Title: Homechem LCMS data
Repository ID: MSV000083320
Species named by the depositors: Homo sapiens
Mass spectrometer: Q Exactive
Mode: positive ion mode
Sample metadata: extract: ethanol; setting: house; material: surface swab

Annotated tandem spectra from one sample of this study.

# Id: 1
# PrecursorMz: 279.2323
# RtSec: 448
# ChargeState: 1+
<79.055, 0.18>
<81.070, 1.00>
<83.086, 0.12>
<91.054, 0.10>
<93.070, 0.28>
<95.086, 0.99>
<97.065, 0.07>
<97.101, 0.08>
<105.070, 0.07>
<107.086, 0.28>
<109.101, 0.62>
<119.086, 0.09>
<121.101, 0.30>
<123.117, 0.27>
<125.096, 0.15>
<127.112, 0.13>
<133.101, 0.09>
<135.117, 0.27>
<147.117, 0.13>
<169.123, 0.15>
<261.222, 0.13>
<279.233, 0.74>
Ion formula C18H31O2+; adduct and structure open. Class: Fatty Acyls.
Annotated peaks: 279.233 C18H31O2+ (precursor); 261.222 C18H29O+; 169.123 C10H17O2+; 147.117 C11H15+; 135.117 C10H15+; 133.101 C10H13+; 127.112 C8H15O+; 123.117 C9H15+; 119.086 C9H11+; 109.101 C8H13+; 107.086 C8H11+; 105.070 C8H9+; 97.101 C7H13+; 97.065 C6H9O+; 95.086 C7H11+; 93.070 C7H9+; 91.054 C7H7+; 83.086 C6H11+; 81.070 C6H9+; 79.055 C6H7+

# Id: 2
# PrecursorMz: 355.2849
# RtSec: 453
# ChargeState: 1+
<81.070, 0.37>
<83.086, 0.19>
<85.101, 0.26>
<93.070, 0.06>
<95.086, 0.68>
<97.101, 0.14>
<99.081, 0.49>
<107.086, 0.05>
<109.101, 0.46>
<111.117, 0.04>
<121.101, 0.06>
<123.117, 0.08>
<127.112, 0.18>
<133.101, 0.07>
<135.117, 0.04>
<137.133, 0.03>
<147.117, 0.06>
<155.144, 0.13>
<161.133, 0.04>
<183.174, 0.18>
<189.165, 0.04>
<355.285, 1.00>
Likely formula C21H38O4 ([M+H]+, ion C21H39O4+).
Annotated peaks: 355.285 C21H39O4+ (precursor); 183.174 C12H23O+; 161.133 C12H17+; 155.144 C10H19O+; 147.117 C11H15+; 137.133 C10H17+; 135.117 C10H15+; 133.101 C10H13+; 127.112 C8H15O+; 123.117 C9H15+; 111.117 C8H15+; 109.101 C8H13+; 107.086 C8H11+; 99.081 C6H11O+; 97.101 C7H13+; 95.086 C7H11+; 93.070 C7H9+; 85.101 C6H13+; 83.086 C6H11+; 81.070 C6H9+

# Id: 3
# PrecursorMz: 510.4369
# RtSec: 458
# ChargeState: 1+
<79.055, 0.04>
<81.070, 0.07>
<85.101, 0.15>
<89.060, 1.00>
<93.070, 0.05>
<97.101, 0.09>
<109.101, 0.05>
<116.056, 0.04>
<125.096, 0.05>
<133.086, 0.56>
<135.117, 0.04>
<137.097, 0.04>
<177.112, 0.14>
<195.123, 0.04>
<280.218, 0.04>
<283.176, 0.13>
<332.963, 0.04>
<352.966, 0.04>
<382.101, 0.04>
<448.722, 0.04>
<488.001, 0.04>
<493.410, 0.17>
Likely formula C27H56O7 ([M+NH4]+, ion C27H60NO7+). Class: Organooxygen compounds.
Annotated peaks: 493.410 C27H57O7+; 283.176 C12H27O7+; 195.123 C8H19O5+; 137.097 C9H13O+; 135.117 C10H15+; 109.101 C8H13+; 97.101 C7H13+; 93.070 C7H9+; 85.101 C6H13+; 81.070 C6H9+
Ranked candidates for C27H56O7 [M+NH4]+: CCCCCCCCCCCCCCCOCCOCCOCCOCCOCCOCCO 50%; none of these 50%

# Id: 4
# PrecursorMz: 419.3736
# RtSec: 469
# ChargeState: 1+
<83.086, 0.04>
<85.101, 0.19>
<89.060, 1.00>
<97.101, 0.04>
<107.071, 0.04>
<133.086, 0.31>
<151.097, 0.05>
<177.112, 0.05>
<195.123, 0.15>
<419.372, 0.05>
Ion formula C24H51O5+; adduct and structure open. Class: Organooxygen compounds.
Annotated peaks: 419.372 C24H51O5+ (precursor); 195.123 C8H19O5+; 151.097 C6H15O4+; 107.071 C4H11O3+; 85.101 C6H13+

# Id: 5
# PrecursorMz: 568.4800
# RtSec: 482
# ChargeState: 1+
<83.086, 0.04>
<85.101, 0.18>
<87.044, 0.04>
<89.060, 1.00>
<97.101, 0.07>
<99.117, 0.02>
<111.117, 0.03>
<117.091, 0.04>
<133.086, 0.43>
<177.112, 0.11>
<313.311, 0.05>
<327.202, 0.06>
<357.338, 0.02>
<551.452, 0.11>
Ion formula C30H66NO8+; adduct and structure open. Class: Organooxygen compounds.
Annotated peaks: 551.452 C30H63O8+; 327.202 C14H31O8+; 97.101 C7H13+; 87.044 C4H7O2+; 85.101 C6H13+; 83.086 C6H11+

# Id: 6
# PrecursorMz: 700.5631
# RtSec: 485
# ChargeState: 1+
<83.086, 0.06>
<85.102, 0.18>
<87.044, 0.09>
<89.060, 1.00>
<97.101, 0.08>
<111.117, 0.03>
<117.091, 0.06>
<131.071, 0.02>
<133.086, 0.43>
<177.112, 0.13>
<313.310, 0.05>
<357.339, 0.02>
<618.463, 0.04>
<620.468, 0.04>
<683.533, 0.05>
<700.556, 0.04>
Likely formula C36H74O11 ([M+NH4]+, ion C36H78NO11+).
Annotated peaks: 700.556 C36H78NO11+ (precursor); 683.533 C36H75O11+; 313.310 C20H41O2+; 177.112 C8H17O4+; 133.086 C6H13O3+; 117.091 C6H13O2+; 97.101 C7H13+; 89.060 C4H9O2+; 87.044 C4H7O2+; 85.102 C6H13+; 83.086 C6H11+
Ranked candidates for C36H74O11 [M+NH4]+: CCCCCCCCCCCCCCCCOCCOCCOCCOCCOCCOCCOCCOCCOCCOCCO 50%; none of these 50%

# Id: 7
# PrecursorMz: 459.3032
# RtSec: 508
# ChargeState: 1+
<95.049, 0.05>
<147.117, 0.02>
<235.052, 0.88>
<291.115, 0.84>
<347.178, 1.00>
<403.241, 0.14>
Likely formula C28H43O3P ([M+H]+, ion C28H44O3P+).
Annotated peaks: 403.241 C24H36O3P+; 347.178 C20H28O3P+; 291.115 C16H20O3P+; 235.052 C12H12O3P+
Ranked candidates for C28H43O3P [M+H]+: bis(2,4-ditert-butylphenyl) hydrogen phosphite, CC(C)(C)c1ccc(OP(O)Oc2ccc(C(C)(C)C)cc2C(C)(C)C)c(C(C)(C)C)c1 49%; bis(3,5-ditert-butylphenyl) hydrogen phosphite, CC(C)(C)c1cc(OP(O)Oc2cc(C(C)(C)C)cc(C(C)(C)C)c2)cc(C(C)(C)C)c1 3%; bis(3,4-ditert-butylphenyl) hydrogen phosphite, CC(C)(C)c1ccc(OP(O)Oc2ccc(C(C)(C)C)c(C(C)(C)C)c2)cc1C(C)(C)C 3%; none of these 45%

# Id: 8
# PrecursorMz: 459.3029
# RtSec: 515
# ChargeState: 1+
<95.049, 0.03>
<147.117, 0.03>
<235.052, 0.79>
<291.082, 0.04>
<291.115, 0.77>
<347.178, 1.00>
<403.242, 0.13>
Likely formula C28H43O3P ([M+H]+, ion C28H44O3P+). Class: Benzene and substituted derivatives.
Annotated peaks: 403.242 C24H36O3P+; 347.178 C20H28O3P+; 291.115 C16H20O3P+; 235.052 C12H12O3P+
Ranked candidates for C28H43O3P [M+H]+: bis(2,4-ditert-butylphenyl) hydrogen phosphite, CC(C)(C)c1ccc(OP(O)Oc2ccc(C(C)(C)C)cc2C(C)(C)C)c(C(C)(C)C)c1 49%; bis(3,5-ditert-butylphenyl) hydrogen phosphite, CC(C)(C)c1cc(OP(O)Oc2cc(C(C)(C)C)cc(C(C)(C)C)c2)cc(C(C)(C)C)c1 3%; bis(3,4-ditert-butylphenyl) hydrogen phosphite, CC(C)(C)c1ccc(OP(O)Oc2ccc(C(C)(C)C)c(C(C)(C)C)c2)cc1C(C)(C)C 3%; none of these 45%
